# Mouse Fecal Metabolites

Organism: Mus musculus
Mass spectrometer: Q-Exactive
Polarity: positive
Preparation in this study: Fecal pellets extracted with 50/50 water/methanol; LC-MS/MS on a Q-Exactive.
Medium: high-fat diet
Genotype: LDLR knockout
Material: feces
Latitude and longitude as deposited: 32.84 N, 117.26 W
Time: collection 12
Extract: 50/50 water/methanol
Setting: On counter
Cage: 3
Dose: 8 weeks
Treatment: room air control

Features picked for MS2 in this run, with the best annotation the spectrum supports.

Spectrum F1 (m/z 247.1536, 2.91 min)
81.0699:173[C6H9+] 105.0699:114[C8H9+] 119.0856:108[C9H11+] 121.1012:91[C9H13+] 123.1168:151[C9H15+] 147.1169:803[C11H15+] 148.1202:124 157.1010:157[C12H13+] 165.1273:362[C11H17O+] 175.1117:214[C12H15O+] 193.1225:156[C12H17O2+] 211.1327:88[C12H19O3+] 229.1431:999[C12H21O4+] 230.1465:167
Composition C12H23O5+; not identified further. Confidence 1.00.

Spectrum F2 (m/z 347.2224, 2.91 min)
81.0699:298[C6H9+] 107.0855:311[C8H11+] 145.1012:373[C11H13+] 147.1168:303[C11H15+] 159.1167:593[C12H15+] 161.1323:268[C12H17+] 251.1789:243[C19H23+] 265.1943:300[C20H25+] 283.1682:351 311.1992:840[C21H27O2+] 313.1784:245 329.2097:999[C21H29O3+] 330.2132:314 347.2214:240[C21H31O4+ (precursor)]
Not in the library, but it fragments like Digitoxigenin (CC12CCC(O)CC1CCC1C2CCC2(C)C(C3=CC(=O)OC3)CCC12O) offset by -28.0313 = -C2H4. 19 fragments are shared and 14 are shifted. That gives C21H30O4 ([M+H]+). The scaffold is a hypothesis.

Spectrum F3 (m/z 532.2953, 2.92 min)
70.0654:184[C4H8N+] 86.0965:178[C5H12N+] 95.0855:103[C7H11+] 126.0220:999[C2H8NO3S+] 208.0639:407[C7H14NO4S+] 211.1480:147[C16H19+] 229.1556:113 335.2362:482[C24H31O+] 336.2397:132 353.2473:269[C24H33O2+] 460.2516:189[C26H38NO4S+] 478.2623:289[C26H40NO5S+] 479.2656:121 496.2731:145[C26H42NO6S+]
Composition C26H46NO8S+; not identified further. Class: Steroids and steroid derivatives. Confidence 0.97.

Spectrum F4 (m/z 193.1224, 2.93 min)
81.0700:261[C6H9+] 91.0542:284[C7H7+] 93.0699:199[C7H9+] 105.0700:356[C8H9+] 107.0855:190[C8H11+] 119.0856:322[C9H11+] 133.0649:223[C9H9O+] 133.1014:266[C10H13+] 135.0442:526[C8H7O2+] 147.1169:999[C11H15+] 157.1011:440[C12H13+] 161.0596:261 175.1116:564[C12H15O+] 193.1224:563[C12H17O2+ (precursor)]
Composition C12H17O2+; not identified further. May be an in-source fragment. Confidence 1.00.

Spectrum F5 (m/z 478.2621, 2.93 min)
119.0856:100[C9H11+] 123.0805:96[C8H11O+] 126.0220:999[C2H8NO3S+] 133.1013:130[C10H13+] 159.1168:94[C12H15+] 208.0638:210[C7H14NO4S+] 211.1481:123[C16H19+] 225.1636:138[C17H21+] 229.1584:162[C16H21O+] 243.1740:176[C17H23O+] 335.2361:271[C24H31O+] 353.2472:396[C24H33O2+] 354.2505:108 478.2621:264[C26H40NO5S+ (precursor)]
Composition C26H40NO5S+; not identified further. May be an in-source fragment. Confidence 1.00.

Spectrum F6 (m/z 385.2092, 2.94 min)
70.0653:128[C4H8N+] 72.0810:465[C4H10N+] 86.0965:149[C5H12N+] 107.0491:171[C7H7O+] 126.0220:137 149.0598:191[C9H9O2+] 165.0909:165[C10H13O2+] 220.1331:999[C13H18NO2+] 221.1364:161 237.1595:690[C13H21N2O2+] 238.1628:138 259.1321:145[C16H19O3+] 316.1903:333[C19H26NO3+] 385.2117:271[C22H29N2O4+ (precursor)]
Composition C22H29N2O4+; not identified further. Confidence 0.98.

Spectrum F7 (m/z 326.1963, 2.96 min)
76.0394:323[C2H6NO2+] 81.0699:331[C6H9+] 95.0854:395[C7H11+] 107.0855:445[C8H11+] 125.0961:593[C8H13O+] 135.0805:500[C9H11O+] 137.0598:275[C8H9O2+] 173.1325:297[C13H17+] 187.1482:436[C14H19+] 191.1431:490[C13H19O+] 215.1429:488[C15H19O+] 233.1533:999[C15H21O2+] 262.1794:532[C16H24NO2+] 308.1847:635[C17H26NO4+]
Composition C17H28NO5+; not identified further. Confidence 0.98.

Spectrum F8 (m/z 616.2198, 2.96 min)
70.0653:108[C4H8N+] 86.0964:102[C5H12N+] 120.0809:100[C8H10N+] 148.0039:999 187.1078:142 393.2398:302 394.2435:84 411.2503:370[C24H36NaO4+] 412.2543:90 500.2433:74 518.2547:171[C26H41NNaO6S+] 519.2584:57 536.2656:343[C26H43NNaO7S+] 537.2692:126
C26H43NNaO10S2+; most likely C26H43NO10S2 as [M+Na]+. No structure assigned. Confidence 0.97.
Possible structures for C26H43NO10S2 [M+Na]+ (probability): CC(CCC(=O)NCCS(=O)(=O)O)C1CCC2C3C(=O)CC4CC(OS(=O)(=O)O)CCC4(C)C3CC(O)C12C (in silico) (7%); CC(CCC(=O)NCCS(=O)(=O)O)C1CCC2C3C(OS(=O)(=O)O)CC4CC(=O)CCC4(C)C3CC(O)C12C (in silico) (4%); other (89%)

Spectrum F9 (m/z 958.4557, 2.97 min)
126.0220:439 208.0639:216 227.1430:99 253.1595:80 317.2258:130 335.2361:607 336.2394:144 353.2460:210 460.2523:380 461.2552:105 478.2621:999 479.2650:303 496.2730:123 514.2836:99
Unassigned.

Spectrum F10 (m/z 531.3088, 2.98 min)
86.0964:158[C5H12N+] 126.0220:821[C2H8NO3S+] 208.0637:351[C7H14NO4S+] 227.1431:190[C16H19O+] 235.1479:158 253.1580:195 317.2257:264 335.2361:999 336.2395:236 353.2470:231 460.2516:514[C26H38NO4S+] 461.2558:160 478.2622:772[C26H40NO5S+] 479.2652:275
C26H47N2O7S+; most likely C26H43NO7S as [M+NH4]+. No structure assigned. Confidence 0.95.
Possible structures for C26H43NO7S [M+NH4]+ (probability): 7-oxo-taurodeoxycholate, CC(CCC(=O)NCCS(=O)(=O)O)C1CCC2C3C(=O)CC4CC(O)CCC4(C)C3CC(O)C12C (44%); other (56%)

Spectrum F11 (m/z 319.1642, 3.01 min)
124.0758:53[C7H10NO+] 126.0220:47 148.0757:922[C9H10NO+] 149.0789:105 166.0862:999[C9H12NO2+] 167.0896:112 176.0705:36 194.0813:548[C10H12NO3+] 195.0849:70 231.1494:38 273.1590:243[C16H21N2O2+] 274.1628:57 291.1693:41[C16H23N2O3+] 301.1533:140[C17H21N2O3+]
C17H23N2O4+; most likely C17H22N2O4 as [M+H]+. No structure assigned. Confidence 0.96.

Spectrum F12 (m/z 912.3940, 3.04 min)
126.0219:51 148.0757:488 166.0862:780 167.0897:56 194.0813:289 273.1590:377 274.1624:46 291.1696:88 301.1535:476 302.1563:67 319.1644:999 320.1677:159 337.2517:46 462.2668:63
Unassigned.

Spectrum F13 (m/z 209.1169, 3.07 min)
55.0183:195[C3H3O+] 67.0545:277[C5H7+] 81.0700:195[C6H9+] 83.0492:557[C5H7O+] 93.0698:268[C7H9+] 107.0855:183[C8H11+] 111.0441:999[C6H7O2+] 111.0805:385[C7H11O+] 135.1170:290[C10H15+] 145.1012:208[C11H13+] 153.1274:379[C10H17O+] 163.1116:389[C11H15O+] 181.1223:211[C11H17O2+] 191.1068:211[C12H15O2+]
Composition C12H17O3+; not identified further. Confidence 1.00.

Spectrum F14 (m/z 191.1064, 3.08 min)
93.0698:245[C7H9+] 105.0698:161[C8H9+] 107.0855:270[C8H11+] 119.0856:191[C9H11+] 121.1012:304[C9H13+] 131.0856:267[C10H11+] 135.1169:233[C10H15+] 145.1013:430[C11H13+] 147.1168:198[C11H15+] 149.0960:161[C10H13O+] 163.1116:999[C11H15O+] 164.1151:155 173.0961:418[C12H13O+] 191.1066:945[C12H15O2+ (precursor)]
Composition C12H15O2+; not identified further. Confidence 1.00.

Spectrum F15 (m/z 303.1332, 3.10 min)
95.0855:31 124.0758:38 126.0220:86 180.1019:161[C10H14NO2+] 212.1070:26 229.1333:170[C14H17N2O+] 230.1368:33 243.1125:72[C14H15N2O2+] 257.1280:999[C15H17N2O2+] 258.1318:204 259.1442:33 285.1225:297[C16H17N2O3+] 286.1262:62 303.1331:179[C16H19N2O4+ (precursor)]
Composition C16H19N2O4+; not identified further. Confidence 0.99.

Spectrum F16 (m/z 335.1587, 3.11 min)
95.0854:62[C7H11+] 109.1012:61[C8H13+] 126.0220:78 209.1323:43[C16H17+] 210.1127:47[C11H16NO3+] 229.1336:98[C14H17N2O+] 243.1125:116[C14H15N2O2+] 257.1280:999[C15H17N2O2+] 258.1313:200 259.1443:50[C15H19N2O2+] 285.1226:676[C16H17N2O3+] 286.1259:162 303.1330:600[C16H19N2O4+] 304.1362:146
C17H23N2O5+; most likely C17H22N2O5 as [M+H]+. No structure assigned. Confidence 0.97.

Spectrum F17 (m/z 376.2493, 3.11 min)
95.0854:46[C7H11+] 107.0855:62[C8H11+] 109.1013:47[C8H13+] 115.0754:64[C6H11O2+] 126.0220:78 135.1169:66[C10H15+] 138.0915:70[C8H12NO+] 180.1385:60[C11H18NO+] 208.1333:999[C12H18NO2+] 209.1366:150 330.2422:341[C21H32NO2+] 331.2454:99 358.2381:62[C22H32NO3+] 376.2481:924[C22H34NO4+ (precursor)]
C22H34NO4+; most likely C22H33NO4 as [M+H]+. No structure assigned. Confidence 0.91.
Possible structures for C22H33NO4 [M+H]+ (probability): CC1(C(=O)O)CCCC2(C)C1CCC1(C)C3=C(CCC12)CN(CCO)C3=O (in silico) (12%); CC1(C(=O)O)CCCC2(C)C1CCC1(C)C3=C(CCC12)C(=O)N(CCO)C3 (in silico) (3%); other (85%)

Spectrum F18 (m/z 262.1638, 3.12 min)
81.0700:297[C6H9+] 86.0964:387 109.1024:339 111.0443:315[C6H7O2+] 120.0810:999 121.1015:260[C9H13+] 126.0223:330 137.0600:444[C8H9O2+] 163.1138:391 181.1251:467 191.1070:604[C12H15O2+] 216.1023:459 217.1591:301 227.1275:856[C12H19O4+]
Composition C12H24NO5+; not identified further. Confidence 1.00.

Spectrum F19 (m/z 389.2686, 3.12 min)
57.0703:108[C4H9+] 71.0858:174[C5H11+] 81.0700:128[C6H9+] 95.0855:165[C7H11+] 107.0854:106[C8H11+] 121.1011:100[C9H13+] 126.0220:169 149.0233:999[C8H5O3+] 159.1167:115[C12H15+] 167.0338:112[C8H7O4+] 247.1730:104 353.2474:300[C24H33O2+] 354.2508:104 371.2576:202[C24H35O3+]
Composition C24H37O4+; not identified further. Confidence 1.00.

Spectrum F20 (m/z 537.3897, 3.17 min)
84.0808:999[C5H10N+] 85.0841:57 86.0964:65[C5H12N+] 129.1023:815[C6H13N2O+] 130.0864:603[C6H12NO2+] 147.1128:470[C6H15N2O2+] 159.1167:54[C12H15+] 161.1323:53[C12H17+] 337.2519:75 501.3690:195[C30H49N2O4+] 502.3723:89 519.3798:137[C30H51N2O5+] 520.3828:58 537.3902:908[C30H53N2O6+ (precursor)]
C30H53N2O6+; most likely C30H52N2O6 as [M+H]+. No structure assigned. Class: Steroids and steroid derivatives. Confidence 0.98.
Possible structures for C30H52N2O6 [M+H]+ (probability): Lys-bMCA, CC(CCC(=O)NC(CCCCN)C(=O)O)C1CCC2C3C(O)C(O)C4CC(O)CCC4(C)C3CCC12C (in silico) (7%); Lys-CA, CC(CCC(=O)NC(CCCCN)C(=O)O)C1CCC2C3C(O)CC4CC(O)CCC4(C)C3CC(O)C12C (5%); other (88%)

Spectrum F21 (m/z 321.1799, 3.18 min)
55.0546:95[C4H7+] 83.0855:206[C6H11+] 108.0807:565[C7H10N+] 126.0914:470[C7H12NO+] 136.0758:159[C8H10NO+] 150.0913:795[C9H12NO+] 151.0948:91 168.1018:999[C9H14NO2+] 169.1052:119 178.0862:615[C10H12NO2+] 196.0970:276[C10H14NO3+] 275.1746:305[C16H23N2O2+] 303.1689:273[C17H23N2O3+] 321.1794:89[C17H25N2O4+ (precursor)]
C17H25N2O4+; most likely C17H24N2O4 as [M+H]+. No structure assigned. Confidence 0.92.

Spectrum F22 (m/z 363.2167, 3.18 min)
81.0699:119[C6H9+] 105.0698:150[C8H9+] 119.0855:120[C9H11+] 126.0220:164 147.1168:278[C11H15+] 151.0753:115[C9H11O2+] 175.1117:999[C12H15O+] 176.1152:146 193.1225:290[C12H17O2+] 193.1588:131[C13H21O+] 221.1533:120[C14H21O2+] 345.2057:613[C21H29O4+] 346.2087:180 363.2167:279[C21H31O5+ (precursor)]
Composition C21H31O5+; not identified further. Confidence 1.00.

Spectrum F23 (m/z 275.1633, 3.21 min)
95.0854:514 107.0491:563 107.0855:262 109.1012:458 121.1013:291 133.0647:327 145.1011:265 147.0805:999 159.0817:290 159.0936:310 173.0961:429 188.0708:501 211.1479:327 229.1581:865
Unassigned.

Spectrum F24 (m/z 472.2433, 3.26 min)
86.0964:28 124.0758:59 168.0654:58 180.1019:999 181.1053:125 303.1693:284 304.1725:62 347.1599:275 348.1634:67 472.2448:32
No annotation.

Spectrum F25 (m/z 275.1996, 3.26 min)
81.0700:222[C6H9+] 95.0855:999[C7H11+] 107.0855:368[C8H11+] 109.0649:121[C7H9O+] 109.1012:248[C8H13+] 121.1012:907[C9H13+] 123.0805:266[C8H11O+] 133.1014:118[C10H13+] 139.1119:178[C9H15O+] 167.1066:168[C10H15O2+] 173.1326:176[C13H17+] 213.1640:177[C16H21+] 229.1949:377[C17H25+] 231.1741:340[C16H23O+]
Composition C18H27O2+; not identified further. Confidence 1.00.

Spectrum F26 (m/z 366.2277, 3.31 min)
173.0961:50[C12H13O+] 187.1118:47[C13H15O+] 209.1325:96 211.1117:264 212.1150:56 249.1633:78[C19H21+] 267.1737:999[C19H23O+] 268.1770:250 285.1841:244[C19H25O2+] 286.1874:65 313.1788:191[C20H25O3+] 314.1820:51 331.1896:370[C20H27O4+] 332.1930:104
C20H32NO5+; most likely C20H28O5 as [M+NH4]+. No structure assigned. Confidence 0.95.

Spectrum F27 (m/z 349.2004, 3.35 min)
107.0855:278[C8H11+] 109.1012:333[C8H13+] 148.0756:245 161.0960:244[C11H13O+] 243.1740:267[C17H23O+] 257.1896:283[C18H25O+] 267.1737:793[C19H23O+] 268.1770:315 285.1841:847[C19H25O2+] 286.1873:247 303.1943:651[C19H27O3+] 331.1897:999[C20H27O4+] 332.1927:316 349.1998:427[C20H29O5+ (precursor)]
Composition C20H29O5+; not identified further. Confidence 1.00.

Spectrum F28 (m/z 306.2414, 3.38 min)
58.0656:149[C3H8N+] 81.0700:16 91.0542:541[C7H7+] 92.0575:41 95.0856:19 180.1018:52[C10H14NO2+] 181.1054:30 197.1332:14 214.1803:260[C12H24NO2+] 215.1433:21 215.1835:52 217.1587:29[C15H21O+] 289.1799:14 306.2418:999[C19H32NO2+ (precursor)]
C19H32NO2+; most likely C19H32NO2 as [M]+. No structure assigned. Confidence 0.95.
Possible structures for C19H32NO2 [M]+ (probability): C[N+](C)(CCCCCCCCCC(=O)O)Cc1ccccc1 (in silico) (21%); other (79%)

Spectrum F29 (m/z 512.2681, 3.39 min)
105.0699:97[C8H9+] 107.0856:73 126.0221:999[C2H8NO3S+] 145.1012:74[C11H13+] 147.1169:94[C11H15+] 159.1168:82[C12H15+] 208.0638:181[C7H14NO4S+] 323.2363:111 333.2206:96[C24H29O+] 351.2315:120[C24H31O2+] 369.2425:130[C24H33O3+] 448.2515:101 476.2464:112[C26H38NO5S+] 494.2565:84[C26H40NO6S+]
Level 3: related to the [M+H-H2O]+ ion of taurohyocholic acid, CC(CCC(=O)NCCS(=O)(=O)O)C1CCC2C3C(O)C(O)C4CC(O)CCC4(C)C3CCC12C, with +O -H2 (+13.9793 Da). 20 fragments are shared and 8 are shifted. That gives C26H42NO7S+. The scaffold is a hypothesis.

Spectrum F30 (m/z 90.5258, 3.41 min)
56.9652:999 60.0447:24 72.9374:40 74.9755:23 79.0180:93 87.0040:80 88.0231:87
No confident match or formula.
